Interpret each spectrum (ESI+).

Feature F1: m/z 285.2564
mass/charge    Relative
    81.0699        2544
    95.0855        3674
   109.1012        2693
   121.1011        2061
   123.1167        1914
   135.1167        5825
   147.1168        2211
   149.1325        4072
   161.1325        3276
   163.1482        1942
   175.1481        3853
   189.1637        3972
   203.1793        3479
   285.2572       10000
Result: The ion is C21H33+. Likely class: Steroids and steroid derivatives. (p = 1.00). Observed at 6.4 min.
Peak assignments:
81.0699 C6H9+
95.0855 C7H11+
109.1012 C8H13+
121.1011 C9H13+
123.1167 C9H15+
135.1167 C10H15+
147.1168 C11H15+
149.1325 C11H17+
161.1325 C12H17+
163.1482 C12H19+
175.1481 C13H19+
189.1637 C14H21+ (loss of C7H12)
203.1793 C15H23+ (loss of C6H10)
285.2572 C21H33+ (precursor)

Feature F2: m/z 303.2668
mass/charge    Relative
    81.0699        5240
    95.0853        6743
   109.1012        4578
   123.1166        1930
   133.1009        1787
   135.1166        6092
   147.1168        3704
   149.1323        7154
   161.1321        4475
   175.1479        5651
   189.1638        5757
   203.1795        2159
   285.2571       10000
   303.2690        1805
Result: The ion is C21H35O+. (p = 1.00). Observed at 6.4 min.
Candidates, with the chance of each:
pregnanediol, CC(O)C1CCC2C3CCC4CC(O)CCC4(C)C3CCC12C as [M+H-H2O]+: 0.11
5alpha-Pregnan-20-one, CC(=O)C1CCC2C3CCC4CCCCC4(C)C3CCC12C as [M+H]+: 0.08
CC12CCCCC1=CCC1C2CCC2(C)C(CCO)CCC12 as [M+H]+: 0.06
3beta-Hydroxypregn-5-ene, CCC1CCC2C3CC=C4CC(O)CCC4(C)C3CCC12C as [M+H]+: 0.04
something else: 0.71
Peak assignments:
81.0699 C6H9+
95.0853 C7H11+
109.1012 C8H13+
123.1166 C9H15+
133.1009 C10H13+
135.1166 C10H15+
147.1168 C11H15+
149.1323 C11H17+
161.1321 C12H17+
175.1479 C13H19+
189.1638 C14H21+
203.1795 C15H23+
285.2571 C21H33+ (loss of H2O)
303.2690 C21H35O+ (precursor)

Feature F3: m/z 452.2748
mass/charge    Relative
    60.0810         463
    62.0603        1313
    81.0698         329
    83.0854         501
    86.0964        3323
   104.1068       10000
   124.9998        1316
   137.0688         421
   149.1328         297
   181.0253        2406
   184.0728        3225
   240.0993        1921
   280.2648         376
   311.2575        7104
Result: The ion is C21H43NO7P+. Likely class: Glycerophospholipids. (p = 0.99). Observed at 6.5 min.
Peak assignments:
60.0810 C3H10N+
62.0603 C2H8NO+
83.0854 C6H11+
86.0964 C5H12N+
104.1068 C5H14NO+
124.9998 C2H6O4P+
181.0253 C5H10O5P+
184.0728 C5H15NO4P+
240.0993 C8H19NO5P+
311.2575 C19H35O3+

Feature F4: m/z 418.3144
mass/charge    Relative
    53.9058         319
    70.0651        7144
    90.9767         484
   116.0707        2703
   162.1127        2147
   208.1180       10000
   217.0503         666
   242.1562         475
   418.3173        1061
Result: The ion is best explained as C22H44NO6+. Observed at 6.5 min.
Peak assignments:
70.0651 C4H8N+
116.0707 C5H10NO2+
162.1127 C7H16NO3+
208.1180 C8H18NO5+
418.3173 C22H44NO6+ (precursor)

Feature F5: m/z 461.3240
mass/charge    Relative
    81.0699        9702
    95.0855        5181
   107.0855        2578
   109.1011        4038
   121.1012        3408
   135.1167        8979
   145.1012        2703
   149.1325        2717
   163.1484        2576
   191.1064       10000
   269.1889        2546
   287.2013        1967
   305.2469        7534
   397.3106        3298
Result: Best ion formula, uncertain: C28H45O5+. (p = 0.63). Observed at 6.6 min.
Peak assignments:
81.0699 C6H9+
95.0855 C7H11+
107.0855 C8H11+
109.1011 C8H13+
121.1012 C9H13+
135.1167 C10H15+
145.1012 C11H13+
149.1325 C11H17+
163.1484 C12H19+
191.1064 C12H15O2+
269.1889 C19H25O+
287.2013 C19H27O2+
305.2469 C20H33O2+
397.3106 C27H41O2+ (loss of CH2O2 + H2O)

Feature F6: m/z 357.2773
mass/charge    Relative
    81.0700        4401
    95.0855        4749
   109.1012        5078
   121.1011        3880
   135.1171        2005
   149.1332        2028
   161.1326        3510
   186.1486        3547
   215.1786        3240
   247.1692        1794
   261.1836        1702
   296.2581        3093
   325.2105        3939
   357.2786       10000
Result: The ion is C24H37O2+. Likely class: Steroids and steroid derivatives. (p = 1.00). Observed at 6.7 min.
Peak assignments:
81.0700 C6H9+
95.0855 C7H11+
109.1012 C8H13+
121.1011 C9H13+
135.1171 C10H15+
149.1332 C11H17+
161.1326 C12H17+
215.1786 C16H23+
247.1692 C16H23O2+
357.2786 C24H37O2+ (precursor)

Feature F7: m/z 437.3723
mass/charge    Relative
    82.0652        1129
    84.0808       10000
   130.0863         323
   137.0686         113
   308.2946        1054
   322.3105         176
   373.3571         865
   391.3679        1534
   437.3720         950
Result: C26H49N2O3+; most likely C26H48N2O3 as [M+H]+. No structure assigned. Likely class: Carboxylic acids and derivatives. (p = 0.77). Observed at 6.7 min.
Peak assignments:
82.0652 C5H8N+
84.0808 C5H10N+
308.2946 C20H38NO+
373.3571 C25H45N2+ (loss of CH2O2 + H2O)
391.3679 C25H47N2O+ (loss of CH2O2)
437.3720 C26H49N2O3+ (precursor)

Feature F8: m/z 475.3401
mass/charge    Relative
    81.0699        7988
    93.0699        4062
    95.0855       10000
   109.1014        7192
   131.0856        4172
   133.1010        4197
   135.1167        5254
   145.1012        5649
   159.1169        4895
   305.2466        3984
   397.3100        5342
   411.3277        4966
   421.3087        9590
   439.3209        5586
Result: The ion is C29H47O5+. (p = 0.94). Observed at 6.8 min.
Peak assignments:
81.0699 C6H9+
93.0699 C7H9+
95.0855 C7H11+
109.1014 C8H13+
131.0856 C10H11+
133.1010 C10H13+
135.1167 C10H15+
145.1012 C11H13+
159.1169 C12H15+
305.2466 C20H33O2+
397.3100 C27H41O2+ (loss of C2H6O3)
421.3087 C29H41O2+ (loss of 3 H2O)
439.3209 C29H43O3+ (loss of 2 H2O)

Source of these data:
Source: Equus quagga boehmi
Mass spectrometer: Q Exactive
Preparation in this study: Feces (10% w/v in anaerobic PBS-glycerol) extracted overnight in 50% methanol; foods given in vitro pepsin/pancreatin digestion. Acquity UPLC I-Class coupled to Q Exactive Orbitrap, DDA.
Material: feces
Extract: 50% methanol
Method: LC-MS/MS, Q Exactive, DDA
Project: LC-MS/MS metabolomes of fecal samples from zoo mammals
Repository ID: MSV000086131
